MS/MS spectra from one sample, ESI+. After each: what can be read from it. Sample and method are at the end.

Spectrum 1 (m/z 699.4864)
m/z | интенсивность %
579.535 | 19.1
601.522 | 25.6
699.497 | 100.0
Likely formula C37H73O8P ([M+Na]+, ion C37H73NaO8P+). Class: Glycerophospholipids. Estimated probability 0.99. Observed at 1038 s.
Peak formulas, by exact mass: 699.497 precursor | 601.522 C37H70NaO4+ | 579.535 C35H72NaO4+

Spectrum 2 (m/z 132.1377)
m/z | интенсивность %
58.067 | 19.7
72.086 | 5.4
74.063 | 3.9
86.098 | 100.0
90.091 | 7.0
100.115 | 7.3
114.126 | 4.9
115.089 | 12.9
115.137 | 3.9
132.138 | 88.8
Likely formula C7H17NO ([M+H]+, ion C7H18NO+). Class: Organonitrogen compounds. Estimated probability 0.92. Observed at 444 s.
Peak formulas, by exact mass: 132.138 precursor | 90.091 C4H12NO+ | 86.098 C5H12N+

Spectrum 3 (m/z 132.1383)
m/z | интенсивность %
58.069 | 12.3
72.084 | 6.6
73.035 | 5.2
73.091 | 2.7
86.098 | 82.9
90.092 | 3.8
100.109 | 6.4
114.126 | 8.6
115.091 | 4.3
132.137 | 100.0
Likely formula C7H17NO ([M+H]+, ion C7H18NO+). Class: Organonitrogen compounds. Estimated probability 0.91. Observed at 454 s.
Peak formulas, by exact mass: 132.137 precursor | 90.092 C4H12NO+ | 86.098 C5H12N+

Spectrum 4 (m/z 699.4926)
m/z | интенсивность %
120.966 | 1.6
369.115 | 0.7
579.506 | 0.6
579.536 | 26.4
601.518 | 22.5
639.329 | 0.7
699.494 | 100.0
Likely formula C37H73O8P ([M+Na]+, ion C37H73NaO8P+). Estimated probability 0.99. Observed at 474 s.
Peak formulas, by exact mass: 699.494 precursor | 601.518 C37H70NaO4+ | 579.536 C35H72NaO4+

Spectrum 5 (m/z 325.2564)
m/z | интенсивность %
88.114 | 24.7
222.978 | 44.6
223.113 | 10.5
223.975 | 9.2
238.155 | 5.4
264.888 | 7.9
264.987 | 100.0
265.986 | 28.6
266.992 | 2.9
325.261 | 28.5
Unknown. Observed at 746 s.

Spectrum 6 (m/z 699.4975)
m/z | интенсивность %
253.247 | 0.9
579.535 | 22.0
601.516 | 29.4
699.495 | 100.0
Likely formula C37H73O8P ([M+Na]+, ion C37H73NaO8P+). Class: Glycerophospholipids. Estimated probability 0.99. Observed at 839 s.
Peak formulas, by exact mass: 699.495 precursor | 601.516 C37H70NaO4+ | 579.535 C35H72NaO4+

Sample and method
Method: positive ion mode
Run type: standard
Material: lipid standards
Dataset: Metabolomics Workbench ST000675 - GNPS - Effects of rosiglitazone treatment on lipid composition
